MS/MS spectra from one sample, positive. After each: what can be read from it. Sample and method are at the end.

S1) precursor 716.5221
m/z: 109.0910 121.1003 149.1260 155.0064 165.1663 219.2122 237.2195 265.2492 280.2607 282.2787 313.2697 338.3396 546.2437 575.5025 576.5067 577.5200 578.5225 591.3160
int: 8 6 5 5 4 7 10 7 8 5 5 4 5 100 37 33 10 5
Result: Level 3: PE 34:2 | C39H74NO8P | [M+H]+. Only the total of carbons and double bonds is known. It comes off at 8.3 min.
Peaks:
577.5200: C37H69O4+
575.5025: C37H67O4+
338.3396: C22H44NO+
282.2787: C18H36NO+
219.2122: C16H27+
121.1003: C9H13+

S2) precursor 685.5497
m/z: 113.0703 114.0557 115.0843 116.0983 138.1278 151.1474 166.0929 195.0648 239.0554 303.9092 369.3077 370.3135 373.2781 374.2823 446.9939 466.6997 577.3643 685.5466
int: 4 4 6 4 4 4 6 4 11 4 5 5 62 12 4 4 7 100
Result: Composition C40H74N2NaO5+; not identified further. Another ion of the same compound would help confirm this. (p = 0.90). It comes off at 10.1 min.
Peaks:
685.5466: C40H74N2NaO5+ precursor
373.2781: C27H35N+•
370.3135: C25H40NO+
369.3077: C19H42N2NaO3+
195.0648: C10H11O4+
151.1474: C11H19+
138.1278: C9H16N+
114.0557: C5H8NO2+
113.0703: C5H9N2O+

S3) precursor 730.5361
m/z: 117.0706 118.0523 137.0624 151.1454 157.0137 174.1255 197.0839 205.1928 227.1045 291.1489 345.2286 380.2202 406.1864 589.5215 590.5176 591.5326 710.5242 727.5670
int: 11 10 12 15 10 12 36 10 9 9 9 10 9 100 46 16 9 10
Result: Lipid: PE 35:2 (C40H76NO8P, [M+H]+). Sum composition; the individual chains are not resolved. It comes off at 9.1 min.
Peaks:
591.5326: C38H71O4+
590.5176: C37H68NO4+
589.5215: C38H69O4+
227.1045: C8H20O5P+
197.0839: C13H11NO+•
157.0137: C6H5O5+
117.0706: C9H9+

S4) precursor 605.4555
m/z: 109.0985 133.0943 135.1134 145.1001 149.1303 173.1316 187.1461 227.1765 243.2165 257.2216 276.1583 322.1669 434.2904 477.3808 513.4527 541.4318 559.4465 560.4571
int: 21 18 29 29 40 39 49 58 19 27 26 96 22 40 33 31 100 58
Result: Unknown. It comes off at 8.7 min.

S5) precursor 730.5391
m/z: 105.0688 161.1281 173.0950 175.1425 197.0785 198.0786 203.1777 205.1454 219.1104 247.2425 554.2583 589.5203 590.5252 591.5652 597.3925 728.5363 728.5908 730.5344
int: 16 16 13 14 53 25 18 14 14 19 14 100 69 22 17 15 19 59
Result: Fragments are those of a phosphatidylethanolamine. Mass fits PE 35:2, C40H76NO8P, as [M+H]+. Only the total of carbons and double bonds is known. It comes off at 9.0 min.
Peaks:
730.5344: C40H77NO8P+ precursor
590.5252: C34H73NO4P+
589.5203: C38H69O4+
247.2425: C18H31+
205.1454: C13H19NO+•
173.0950: C12H13O+
105.0688: C8H9+

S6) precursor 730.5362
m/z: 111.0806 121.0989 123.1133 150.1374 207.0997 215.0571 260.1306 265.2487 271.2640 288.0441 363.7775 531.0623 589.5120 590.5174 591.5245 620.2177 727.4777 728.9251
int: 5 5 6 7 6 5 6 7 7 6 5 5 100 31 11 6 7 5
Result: Composition C40H77NO8P+; not identified further. Likely class: Glycerophospholipids. (p = 0.99). It comes off at 9.2 min.
Peaks:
271.2640: C17H35O2+
111.0806: C7H11O+

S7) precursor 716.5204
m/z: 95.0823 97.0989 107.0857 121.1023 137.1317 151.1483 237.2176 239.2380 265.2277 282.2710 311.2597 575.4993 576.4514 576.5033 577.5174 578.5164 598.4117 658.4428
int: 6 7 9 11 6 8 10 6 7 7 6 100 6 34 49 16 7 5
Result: PE 34:2, C39H74NO8P, [M+H]+; phosphatidylethanolamine by its class-specific fragments. It comes off at 7.8 min.
Peaks:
658.4428: C35H65NO8P+ loss of C4H10
578.5164: C36H68NO4+
577.5174: C37H69O4+
311.2597: C19H35O3+
239.2380: C16H31O+
151.1483: C11H19+
137.1317: C10H17+
121.1023: C9H13+
107.0857: C8H11+

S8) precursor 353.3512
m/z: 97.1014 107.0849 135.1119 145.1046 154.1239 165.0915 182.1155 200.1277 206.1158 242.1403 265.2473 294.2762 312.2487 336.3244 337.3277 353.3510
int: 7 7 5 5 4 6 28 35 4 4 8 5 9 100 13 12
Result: Ion C22H45N2O+, likely [M+H]+ of C22H44N2O; structure open. (p = 0.98). It comes off at 6.1 min.
Peaks:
353.3510: C22H45N2O+ precursor
336.3244: C22H42NO+ loss of NH3
154.1239: C9H16NO+
107.0849: C8H11+
97.1014: C7H13+

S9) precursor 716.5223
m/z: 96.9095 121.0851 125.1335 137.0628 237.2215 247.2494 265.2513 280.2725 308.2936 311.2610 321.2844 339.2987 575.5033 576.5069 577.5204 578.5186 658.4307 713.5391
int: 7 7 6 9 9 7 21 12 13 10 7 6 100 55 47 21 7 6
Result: phosphatidylethanolamine; PE 34:2; C39H74NO8P; [M+H]+. It comes off at 7.8 min.
Peaks:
577.5204: C37H69O4+
575.5033: C37H67O4+
308.2936: C20H38NO+
265.2513: C18H33O+
237.2215: C16H29O+
125.1335: C9H17+
121.0851: C5H13O3+

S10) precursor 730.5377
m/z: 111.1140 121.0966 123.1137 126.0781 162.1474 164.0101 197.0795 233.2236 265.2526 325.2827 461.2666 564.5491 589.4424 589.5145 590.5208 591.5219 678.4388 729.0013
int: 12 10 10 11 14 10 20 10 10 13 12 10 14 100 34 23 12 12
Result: Fragments are those of a phosphatidylethanolamine. Mass fits PE 35:2, C40H76NO8P, as [M+H]+. It comes off at 9.1 min.
Peaks:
461.2666: C23H42O7P+
265.2526: C18H33O+
197.0795: C10H13O4+
164.0101: C4H7NO4P+

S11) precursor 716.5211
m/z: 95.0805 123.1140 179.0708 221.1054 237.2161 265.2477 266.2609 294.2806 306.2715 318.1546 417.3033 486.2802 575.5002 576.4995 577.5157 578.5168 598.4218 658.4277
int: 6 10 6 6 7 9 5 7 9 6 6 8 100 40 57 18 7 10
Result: phosphatidylethanolamine; PE 34:2; C39H74NO8P; [M+H]+. Only the total of carbons and double bonds is known. It comes off at 7.8 min.
Peaks:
598.4218: C33H61NO6P+
576.4995: C36H66NO4+
575.5002: C37H67O4+
294.2806: C19H36NO+
179.0708: C10H11O3+

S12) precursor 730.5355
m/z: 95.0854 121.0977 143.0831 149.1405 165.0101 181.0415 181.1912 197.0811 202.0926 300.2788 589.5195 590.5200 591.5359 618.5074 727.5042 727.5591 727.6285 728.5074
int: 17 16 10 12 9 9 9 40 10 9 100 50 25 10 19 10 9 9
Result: Level 3: PE 35:2 | C40H76NO8P | [M+H]+. It comes off at 9.0 min.
Peaks:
618.5074: C38H68NO5+
591.5359: C38H71O4+
589.5195: C38H69O4+
197.0811: C10H13O4+
95.0854: C7H11+

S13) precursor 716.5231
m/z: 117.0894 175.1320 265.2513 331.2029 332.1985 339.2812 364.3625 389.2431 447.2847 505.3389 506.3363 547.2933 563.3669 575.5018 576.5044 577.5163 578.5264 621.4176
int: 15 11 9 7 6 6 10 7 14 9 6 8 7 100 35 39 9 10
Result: Level 3: PE 34:2 | C39H74NO8P | [M+H]+. Only the total of carbons and double bonds is known. It comes off at 8.4 min.
Peaks:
577.5163: C37H69O4+
575.5018: C37H67O4+
563.3669: C29H56O8P+
447.2847: C23H44O6P+
389.2431: C20H38O5P+
332.1985: C16H31NO4P+
331.2029: C17H32O4P+
265.2513: C18H33O+
175.1320: C9H19O3+

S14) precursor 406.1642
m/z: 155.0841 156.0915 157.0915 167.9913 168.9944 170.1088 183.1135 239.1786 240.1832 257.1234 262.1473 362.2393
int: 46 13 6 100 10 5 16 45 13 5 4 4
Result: No confident match or formula. It comes off at 8.7 min.

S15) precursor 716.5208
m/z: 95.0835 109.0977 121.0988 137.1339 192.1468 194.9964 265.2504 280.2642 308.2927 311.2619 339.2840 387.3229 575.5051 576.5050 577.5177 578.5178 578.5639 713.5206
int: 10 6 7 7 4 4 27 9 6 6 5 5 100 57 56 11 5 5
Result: Lipid: PE 34:2 (C39H74NO8P, [M+H]+). Sum composition; the individual chains are not resolved. It comes off at 8.4 min.
Peaks:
578.5178: C36H68NO4+
577.5177: C37H69O4+
575.5051: C37H67O4+
308.2927: C20H38NO+
280.2642: C18H34NO+

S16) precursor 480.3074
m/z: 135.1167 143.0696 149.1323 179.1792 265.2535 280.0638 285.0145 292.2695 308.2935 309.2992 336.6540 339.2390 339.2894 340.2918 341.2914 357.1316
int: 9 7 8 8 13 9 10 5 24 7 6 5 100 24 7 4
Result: Level 3: LPE 18:1 | C23H46NO7P | [M+H]+. It comes off at 6.1 min.
Peaks:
339.2894: C21H39O3+
308.2935: C20H38NO+
265.2535: C18H33O+
179.1792: C13H23+
149.1323: C11H17+
143.0696: C7H11O3+
135.1167: C10H15+

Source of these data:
Organism or sample type: Trachymyrmex septentrionalis fungus garden (with Leucoagaricus fungus)
Mass spectrometer: maXis
Study design: Fungus gardens of the ant Trachymyrmex septentrionalis were collected from colonies at several sites and extracted with dichloromethane-methanol. The study is a survey of fungus garden chemistry by LC-MS/MS, with solvent blanks and standard mixes as controls.
Setting: North Carolina (colony collection site)
Material: fungus garden
Health: healthy
Extract: dichloromethane-methanol 2:1
Latitude and longitude as deposited: 34.39 N, 79.00 W
Method: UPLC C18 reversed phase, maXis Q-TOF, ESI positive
Title: Fungus-growing T. septentrionalis Gardens Extracts LC-MS/MS
Tags: Trachymyrmex septentrionalis
Repository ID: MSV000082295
